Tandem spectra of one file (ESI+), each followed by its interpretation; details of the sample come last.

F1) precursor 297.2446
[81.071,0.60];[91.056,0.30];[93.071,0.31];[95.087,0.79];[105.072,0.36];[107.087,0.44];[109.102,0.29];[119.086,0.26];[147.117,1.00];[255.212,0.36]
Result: Ion formula C18H33O3+; adduct and structure open. Confidence 1.00. Eluted at 455 s.
Assigned peaks: m/z 147.117 C11H15+ | m/z 119.086 C9H11+ | m/z 109.102 C8H13+ | m/z 107.087 C8H11+ | m/z 105.072 C8H9+ | m/z 95.087 C7H11+ | m/z 93.071 C7H9+ | m/z 91.056 C7H7+ | m/z 81.071 C6H9+

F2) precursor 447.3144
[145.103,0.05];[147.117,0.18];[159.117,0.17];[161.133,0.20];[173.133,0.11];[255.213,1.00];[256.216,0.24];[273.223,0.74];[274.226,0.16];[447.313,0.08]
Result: Likely formula C27H42O5 ([M+H]+, ion C27H43O5+). Confidence 0.97. Eluted at 444 s.
Assigned peaks: m/z 447.313 C27H43O5+ (precursor) | m/z 273.223 C19H29O+ | m/z 255.213 C19H27+ | m/z 173.133 C13H17+ | m/z 161.133 C12H17+ | m/z 159.117 C12H15+ | m/z 147.117 C11H15+ | m/z 145.103 C11H13+
Candidates for C27H42O5 [M+H]+, with the chance of each: CC1COC2(OC3CC4C5CCC6CC(O)CCC6(C)C5CCC4(C)C3C2C)C(O)C1=O 0.30 | CC1C2C(CC3C4CCC5CC(O)CCC5(C)C4CCC32C)OC12CCC(C(=O)O)CO2 (in silico) 0.04 | other 0.66

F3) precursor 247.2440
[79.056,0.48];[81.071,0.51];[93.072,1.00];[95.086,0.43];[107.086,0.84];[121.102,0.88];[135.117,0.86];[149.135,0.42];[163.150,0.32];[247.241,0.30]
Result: Ion formula C18H31+; adduct and structure open. Confidence 0.99. Eluted at 463 s.
Assigned peaks: m/z 247.241 C18H31+ (precursor) | m/z 163.150 C12H19+ | m/z 135.117 C10H15+ | m/z 121.102 C9H13+ | m/z 107.086 C8H11+ | m/z 95.086 C7H11+ | m/z 93.072 C7H9+ | m/z 81.071 C6H9+ | m/z 79.056 C6H7+

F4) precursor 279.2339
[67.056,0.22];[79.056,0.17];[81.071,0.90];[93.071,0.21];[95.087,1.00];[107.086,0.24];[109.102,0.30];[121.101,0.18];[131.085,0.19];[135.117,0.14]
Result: Lipid FA 18:3 (C18H30O2, [M+H]+), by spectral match. Eluted at 428 s.
Assigned peaks: m/z 135.117 C10H15+ | m/z 131.085 C10H11+ | m/z 121.101 C9H13+ | m/z 109.102 C8H13+ | m/z 107.086 C8H11+ | m/z 95.087 C7H11+ | m/z 93.071 C7H9+ | m/z 81.071 C6H9+ | m/z 79.056 C6H7+ | m/z 67.056 C5H7+

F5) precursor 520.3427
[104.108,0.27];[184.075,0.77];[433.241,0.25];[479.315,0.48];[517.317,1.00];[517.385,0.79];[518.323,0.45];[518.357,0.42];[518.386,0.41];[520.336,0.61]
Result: Lipid: LPC 18:2 (C26H50NO7P, [M+H]+). Eluted at 412 s.
Assigned peaks: m/z 520.336 C26H51NO7P+ (precursor) | m/z 479.315 C24H48O7P+ | m/z 433.241 C21H38O7P+ | m/z 104.108 C5H14NO+

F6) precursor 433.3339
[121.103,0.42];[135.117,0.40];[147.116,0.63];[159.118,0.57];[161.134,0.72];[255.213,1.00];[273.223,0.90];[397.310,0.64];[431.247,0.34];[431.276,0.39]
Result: Ion formula C27H45O4+; adduct and structure open. Confidence 0.99. Eluted at 401 s.
Assigned peaks: m/z 397.310 C27H41O2+ | m/z 273.223 C19H29O+ | m/z 255.213 C19H27+ | m/z 161.134 C12H17+ | m/z 159.118 C12H15+ | m/z 147.116 C11H15+ | m/z 135.117 C10H15+ | m/z 121.103 C9H13+

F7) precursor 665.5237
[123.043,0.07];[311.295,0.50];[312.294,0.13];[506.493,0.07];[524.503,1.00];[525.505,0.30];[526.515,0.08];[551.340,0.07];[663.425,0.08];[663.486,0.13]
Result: Likely formula C35H73N2O7P ([M+H]+, ion C35H74N2O7P+). Class: Organic phosphoric acids and derivatives. Confidence 0.93. Eluted at 565 s.
Assigned peaks: m/z 524.503 C33H66NO3+ | m/z 506.493 C33H64NO2+ | m/z 311.295 C20H39O2+ | m/z 123.043 C7H7O2+

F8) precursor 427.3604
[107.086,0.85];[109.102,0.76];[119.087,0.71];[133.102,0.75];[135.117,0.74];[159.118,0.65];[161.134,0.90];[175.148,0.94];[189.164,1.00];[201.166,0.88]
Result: Ion formula C29H47O2+; adduct and structure open. Confidence 1.00. Eluted at 431 s.
Assigned peaks: m/z 201.166 C15H21+ | m/z 189.164 C14H21+ | m/z 175.148 C13H19+ | m/z 161.134 C12H17+ | m/z 159.118 C12H15+ | m/z 135.117 C10H15+ | m/z 133.102 C10H13+ | m/z 119.087 C9H11+ | m/z 109.102 C8H13+ | m/z 107.086 C8H11+

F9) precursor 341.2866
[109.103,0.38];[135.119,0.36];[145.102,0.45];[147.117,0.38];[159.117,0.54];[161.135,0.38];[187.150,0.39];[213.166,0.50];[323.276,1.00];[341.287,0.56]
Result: Best ion formula, uncertain: C24H37O+. Confidence 0.77. Eluted at 450 s.
Assigned peaks: m/z 341.287 C24H37O+ (precursor) | m/z 323.276 C24H35+ | m/z 213.166 C16H21+ | m/z 187.150 C14H19+ | m/z 161.135 C12H17+ | m/z 159.117 C12H15+ | m/z 147.117 C11H15+ | m/z 145.102 C11H13+ | m/z 135.119 C10H15+ | m/z 109.103 C8H13+

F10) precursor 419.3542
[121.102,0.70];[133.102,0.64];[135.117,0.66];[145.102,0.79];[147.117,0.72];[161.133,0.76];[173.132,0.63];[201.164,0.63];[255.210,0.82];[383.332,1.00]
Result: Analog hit: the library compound | CC(CCC(O)C(C)C(=O)O)C1CCC2C3C(O)CC4CC(O)CCC4(C)C3CCC12C | [M+H-H2O]+ | delta -13.9793 | +H2 -O. Ion formula C27H47O3+. The formula is firmer than the structure. Eluted at 388 s.
Assigned peaks: m/z 383.332 C27H43O+ | m/z 201.164 C15H21+ | m/z 173.132 C13H17+ | m/z 161.133 C12H17+ | m/z 147.117 C11H15+ | m/z 145.102 C11H13+ | m/z 135.117 C10H15+ | m/z 133.102 C10H13+ | m/z 121.102 C9H13+

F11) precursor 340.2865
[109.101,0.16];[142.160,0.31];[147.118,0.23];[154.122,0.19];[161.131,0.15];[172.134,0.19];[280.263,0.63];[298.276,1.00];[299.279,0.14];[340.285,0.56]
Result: Likely formula C20H37NO3 ([M+H]+, ion C20H38NO3+). Class: Fatty Acyls. Confidence 0.76. Eluted at 480 s.
Assigned peaks: m/z 340.285 C20H38NO3+ (precursor) | m/z 298.276 C18H36NO2+ | m/z 280.263 C18H34NO+ | m/z 172.134 C9H18NO2+ | m/z 161.131 C12H17+ | m/z 154.122 C9H16NO+ | m/z 147.118 C11H15+ | m/z 142.160 C9H20N+ | m/z 109.101 C8H13+

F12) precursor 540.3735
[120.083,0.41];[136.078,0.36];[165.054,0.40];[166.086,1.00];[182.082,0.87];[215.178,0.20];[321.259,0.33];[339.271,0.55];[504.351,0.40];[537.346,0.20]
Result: Likely formula C33H49NO5 ([M+H]+, ion C33H50NO5+). Confidence 0.90. Eluted at 412 s.
Assigned peaks: m/z 504.351 C33H46NO3+ | m/z 339.271 C24H35O+ | m/z 321.259 C24H33+ | m/z 215.178 C16H23+ | m/z 182.082 C9H12NO3+ | m/z 166.086 C9H12NO2+ | m/z 165.054 C9H9O3+ | m/z 136.078 C8H10NO+ | m/z 120.083 C8H10N+
Candidates for C33H49NO5 [M+H]+, with the chance of each: tyrosinolithocholic acid, CC(CCC(=O)NC(Cc1ccc(O)cc1)C(=O)O)C1CCC2C3CCC4CC(O)CCC4(C)C3CCC12C 0.17 | Phe-DCA, CC(CCC(=O)NC(Cc1ccccc1)C(=O)O)C1CCC2C3CCC4CC(O)CCC4(C)C3CC(O)C12C 0.04 | CC(CCC(=O)NC(Cc1ccc(O)cc1)C(=O)O)C1CCC2C3C(O)CC4CCCCC4(C)C3CCC12C (in silico) 0.03 | other 0.76

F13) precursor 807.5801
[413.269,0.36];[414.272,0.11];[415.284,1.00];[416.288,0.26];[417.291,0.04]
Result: Ion formula C48H80NaO8+; adduct and structure open. Class: Steroids and steroid derivatives. Confidence 1.00. Eluted at 372 s.

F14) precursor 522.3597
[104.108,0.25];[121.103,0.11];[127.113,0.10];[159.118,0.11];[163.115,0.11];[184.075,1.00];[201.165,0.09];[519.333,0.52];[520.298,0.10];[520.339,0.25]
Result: Level 3: LPC 18:1 | C26H52NO7P | [M+H]+. Eluted at 434 s.
Assigned peaks: m/z 201.165 C15H21+ | m/z 159.118 C12H15+ | m/z 127.113 C8H15O+ | m/z 121.103 C9H13+ | m/z 104.108 C5H14NO+

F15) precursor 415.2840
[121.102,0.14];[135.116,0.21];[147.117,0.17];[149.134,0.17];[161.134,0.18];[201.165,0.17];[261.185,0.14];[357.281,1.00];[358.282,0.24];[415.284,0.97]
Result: [M+Na]+, C24H40O4, CC(CCC(=O)O)C1CCC2C3C(O)CC4CC(O)CCC4(C)C3CCC12C, ChenoDeoxyCholic acid [level 2] The spectrum does not separate it from Isodeoxycholic acid (CC(CCC(=O)O)C1CCC2C3C(O)CC4CCCCC4(C)C3CC(O)C12C). Possibly an in-source product of F13. Eluted at 368 s.
Assigned peaks: m/z 415.284 C24H40NaO4+ (precursor) | m/z 201.165 C15H21+ | m/z 161.134 C12H17+ | m/z 149.134 C11H17+ | m/z 147.117 C11H15+ | m/z 121.102 C9H13+

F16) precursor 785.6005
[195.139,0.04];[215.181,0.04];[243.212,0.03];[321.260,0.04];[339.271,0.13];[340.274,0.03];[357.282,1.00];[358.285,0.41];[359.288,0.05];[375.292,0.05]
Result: Ion formula C48H81O8+; adduct and structure open. Class: Steroids and steroid derivatives. Confidence 1.00. Eluted at 394 s.
Assigned peaks: m/z 375.292 C24H39O3+ | m/z 357.282 C24H37O2+ | m/z 339.271 C24H35O+ | m/z 215.181 C16H23+
Candidates for C24H40O4 [2M+H]+, with the chance of each: Deoxycholic acid, CC(CCC(=O)O)C1CCC2C3CCC4CC(O)CCC4(C)C3CC(O)C12C 0.30 | ChenoDeoxyCholic acid, CC(CCC(=O)O)C1CCC2C3C(O)CC4CC(O)CCC4(C)C3CCC12C 0.13 | Hyodeoxycholic acid, CC(CCC(=O)O)C1CCC2C3CC(O)C4CC(O)CCC4(C)C3CCC12C 0.05 | CC(CCC(=O)O)C1CCC2C3CCC4CC(O)CCC4(C)C3C(O)CC12C 0.04 | 1beta,3alpha-Dihydroxy-5beta-cholan-24-oic Acid, CC(CCC(=O)O)C1CCC2C3CCC4CC(O)CC(O)C4(C)C3CCC12C 0.03 | other 0.45

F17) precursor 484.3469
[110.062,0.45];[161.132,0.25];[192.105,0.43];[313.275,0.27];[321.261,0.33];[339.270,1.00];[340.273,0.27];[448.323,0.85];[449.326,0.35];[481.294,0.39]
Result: Likely formula C30H45NO4 ([M+H]+, ion C30H46NO4+). Class: Steroids and steroid derivatives. Confidence 0.95. Eluted at 435 s.
Assigned peaks: m/z 448.323 C30H42NO2+ | m/z 339.270 C24H35O+ | m/z 321.261 C24H33+ | m/z 313.275 C19H37O3+ | m/z 192.105 C11H14NO2+ | m/z 161.132 C12H17+ | m/z 110.062 C6H8NO+
Candidates for C30H45NO4 [M+H]+, with the chance of each: CC(CCC(=O)Nc1ccccc1O)C1CCC2C3CCC4CC(O)CCC4(C)C3CC(O)C12C (in silico) 0.13 | other 0.87

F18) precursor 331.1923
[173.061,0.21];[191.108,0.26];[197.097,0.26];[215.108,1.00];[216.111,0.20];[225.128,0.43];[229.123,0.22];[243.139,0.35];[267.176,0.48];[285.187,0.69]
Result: Neutral formula C20H26O4 ([M+H]+); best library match carnosol, SMILES CC(C)c1cc2c(c(O)c1O)C13CCCC(C)(C)C1CC2OC3=O. Eluted at 402 s.
Assigned peaks: m/z 285.187 C19H25O2+ | m/z 267.176 C19H23O+ | m/z 243.139 C16H19O2+ | m/z 229.123 C15H17O2+ | m/z 225.128 C16H17O+ | m/z 215.108 C14H15O2+ | m/z 197.097 C14H13O+ | m/z 191.108 C12H15O2+ | m/z 173.061 C11H9O2+

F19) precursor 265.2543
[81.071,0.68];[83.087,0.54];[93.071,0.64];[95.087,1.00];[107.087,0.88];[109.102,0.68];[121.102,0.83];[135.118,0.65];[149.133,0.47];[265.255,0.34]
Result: Ion formula C18H33O+; adduct and structure open. Confidence 1.00. Eluted at 465 s.
Assigned peaks: m/z 265.255 C18H33O+ (precursor) | m/z 149.133 C11H17+ | m/z 135.118 C10H15+ | m/z 121.102 C9H13+ | m/z 109.102 C8H13+ | m/z 107.087 C8H11+ | m/z 95.087 C7H11+ | m/z 93.071 C7H9+ | m/z 83.087 C6H11+ | m/z 81.071 C6H9+

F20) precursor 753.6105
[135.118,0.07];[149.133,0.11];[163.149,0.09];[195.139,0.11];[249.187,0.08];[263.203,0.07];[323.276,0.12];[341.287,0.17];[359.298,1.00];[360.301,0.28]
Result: Ion formula C48H81O6+; adduct and structure open. Confidence 1.00. Eluted at 449 s.
Assigned peaks: m/z 359.298 C24H39O2+ | m/z 341.287 C24H37O+ | m/z 323.276 C24H35+ | m/z 263.203 C17H27O2+ | m/z 249.187 C16H25O2+ | m/z 195.139 C12H19O2+ | m/z 163.149 C12H19+ | m/z 149.133 C11H17+ | m/z 135.118 C10H15+

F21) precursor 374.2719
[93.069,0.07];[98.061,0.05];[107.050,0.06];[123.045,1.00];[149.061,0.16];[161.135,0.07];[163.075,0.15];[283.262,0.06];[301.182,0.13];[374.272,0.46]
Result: Ion formula C23H36NO3+; adduct and structure open. Class: Phenols. Confidence 1.00. Eluted at 423 s.
Assigned peaks: m/z 374.272 C23H36NO3+ (precursor) | m/z 301.182 C19H25O3+ | m/z 163.075 C10H11O2+ | m/z 161.135 C12H17+ | m/z 149.061 C9H9O2+ | m/z 123.045 C7H7O2+ | m/z 107.050 C7H7O+ | m/z 98.061 C5H8NO+ | m/z 93.069 C7H9+

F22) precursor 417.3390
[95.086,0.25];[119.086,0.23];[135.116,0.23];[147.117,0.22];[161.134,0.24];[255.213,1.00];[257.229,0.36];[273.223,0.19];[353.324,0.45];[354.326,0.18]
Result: Ion formula C27H45O3+; adduct and structure open. Confidence 1.00. Eluted at 405 s.
Assigned peaks: m/z 353.324 C26H41+ | m/z 273.223 C19H29O+ | m/z 257.229 C19H29+ | m/z 255.213 C19H27+ | m/z 161.134 C12H17+ | m/z 147.117 C11H15+ | m/z 135.116 C10H15+ | m/z 119.086 C9H11+ | m/z 95.086 C7H11+

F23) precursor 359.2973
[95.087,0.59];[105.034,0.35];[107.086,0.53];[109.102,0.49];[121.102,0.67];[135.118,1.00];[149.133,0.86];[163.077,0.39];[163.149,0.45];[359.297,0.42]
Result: Level 2: Lithocholic acid | C24H40O3 | [M+H-H2O]+ | CC(CCC(=O)O)C1CCC2C3CCC4CC(O)CCC4(C)C3CCC12C Regioisomers cannot be ruled out by MS2. Eluted at 442 s.
Assigned peaks: m/z 359.297 C24H39O2+ (precursor) | m/z 163.149 C12H19+ | m/z 149.133 C11H17+ | m/z 135.118 C10H15+ | m/z 121.102 C9H13+ | m/z 109.102 C8H13+ | m/z 107.086 C8H11+ | m/z 95.087 C7H11+

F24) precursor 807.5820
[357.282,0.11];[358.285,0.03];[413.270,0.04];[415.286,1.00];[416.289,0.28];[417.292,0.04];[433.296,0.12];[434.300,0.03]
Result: Ion formula C48H80NaO8+; adduct and structure open. Class: Steroids and steroid derivatives. Confidence 1.00. Eluted at 394 s.
Assigned peaks: m/z 357.282 C24H37O2+

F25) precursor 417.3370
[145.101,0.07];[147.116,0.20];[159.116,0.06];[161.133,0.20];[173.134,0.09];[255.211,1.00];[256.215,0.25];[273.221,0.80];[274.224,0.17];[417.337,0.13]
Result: Formula C27H44O3, ion [M+H]+. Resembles Tigogenin (CC1CCC2(OC1)OC1CC3C4CCC5CC(O)CCC5(C)C4CCC3(C)C1C2C) but not peak for peak; possibly an isomer. Eluted at 546 s.
Assigned peaks: m/z 417.337 C27H45O3+ (precursor) | m/z 273.221 C19H29O+ | m/z 255.211 C19H27+ | m/z 173.134 C13H17+ | m/z 161.133 C12H17+ | m/z 159.116 C12H15+ | m/z 147.116 C11H15+ | m/z 145.101 C11H13+

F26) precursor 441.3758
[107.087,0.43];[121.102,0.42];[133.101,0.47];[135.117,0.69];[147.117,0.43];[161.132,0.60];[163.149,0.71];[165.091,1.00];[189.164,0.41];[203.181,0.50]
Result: Ion formula C30H49O2+; adduct and structure open. Confidence 1.00. Eluted at 472 s.
Assigned peaks: m/z 203.181 C15H23+ | m/z 189.164 C14H21+ | m/z 165.091 C10H13O2+ | m/z 163.149 C12H19+ | m/z 161.132 C12H17+ | m/z 147.117 C11H15+ | m/z 135.117 C10H15+ | m/z 133.101 C10H13+ | m/z 121.102 C9H13+ | m/z 107.087 C8H11+

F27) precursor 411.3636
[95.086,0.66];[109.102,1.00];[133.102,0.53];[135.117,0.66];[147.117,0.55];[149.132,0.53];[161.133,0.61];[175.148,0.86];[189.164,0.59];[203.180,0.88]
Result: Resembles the [M+H]+ spectrum of Soyaspongenol C (CC1(C)C=CC2(C)CCC3(C)C(=CCC4C5(C)CCC(O)C(C)(CO)C5CCC43C)C2C1, m/z 441.3727); the precursor differs by -CH2O. Formula C29H46O, [M+H]+. Treat the relationship as a lead only. Eluted at 521 s.
Assigned peaks: m/z 203.180 C15H23+ | m/z 189.164 C14H21+ | m/z 175.148 C13H19+ | m/z 161.133 C12H17+ | m/z 149.132 C11H17+ | m/z 147.117 C11H15+ | m/z 135.117 C10H15+ | m/z 133.102 C10H13+ | m/z 109.102 C8H13+ | m/z 95.086 C7H11+

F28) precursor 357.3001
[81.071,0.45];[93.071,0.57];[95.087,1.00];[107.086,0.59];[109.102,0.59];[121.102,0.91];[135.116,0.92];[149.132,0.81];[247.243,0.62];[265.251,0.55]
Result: Level 3: C21H40O4 | [M+H]+ | MG 18:1 or isomer. Eluted at 520 s.
Assigned peaks: m/z 265.251 C18H33O+ | m/z 247.243 C18H31+ | m/z 149.132 C11H17+ | m/z 135.116 C10H15+ | m/z 121.102 C9H13+ | m/z 109.102 C8H13+ | m/z 107.086 C8H11+ | m/z 95.087 C7H11+ | m/z 93.071 C7H9+ | m/z 81.071 C6H9+

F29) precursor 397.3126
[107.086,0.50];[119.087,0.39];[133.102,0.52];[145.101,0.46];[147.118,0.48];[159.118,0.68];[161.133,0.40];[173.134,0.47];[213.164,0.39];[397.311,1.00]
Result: Ion formula C27H41O2+; adduct and structure open. Confidence 0.99. Eluted at 400 s.
Assigned peaks: m/z 397.311 C27H41O2+ (precursor) | m/z 213.164 C16H21+ | m/z 173.134 C13H17+ | m/z 161.133 C12H17+ | m/z 159.118 C12H15+ | m/z 147.118 C11H15+ | m/z 145.101 C11H13+ | m/z 133.102 C10H13+ | m/z 119.087 C9H11+ | m/z 107.086 C8H11+

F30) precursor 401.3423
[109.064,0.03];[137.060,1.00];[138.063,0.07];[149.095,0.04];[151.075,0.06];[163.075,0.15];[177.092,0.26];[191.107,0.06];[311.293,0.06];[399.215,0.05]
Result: Ion formula C27H45O2+; adduct and structure open. Confidence 0.99. Eluted at 535 s.
Assigned peaks: m/z 311.293 C20H39O2+ | m/z 191.107 C12H15O2+ | m/z 177.092 C11H13O2+ | m/z 163.075 C10H11O2+ | m/z 151.075 C9H11O2+ | m/z 137.060 C8H9O2+
Candidates for C27H44O2 [M+H]+, with the chance of each: CC(=CCCC1(C)CCc2cc(O)cc(C)c2O1)CCCC(C)CCCC(C)C 0.30 | other 0.70

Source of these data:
Sample origin: Homo sapiens
Instrument: maXis
Study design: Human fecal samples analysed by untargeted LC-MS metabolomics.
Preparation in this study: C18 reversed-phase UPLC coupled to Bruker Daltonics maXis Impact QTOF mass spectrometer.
Material: feces
Method: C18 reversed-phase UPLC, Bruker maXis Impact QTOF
Project: ONR - Human- QTOF
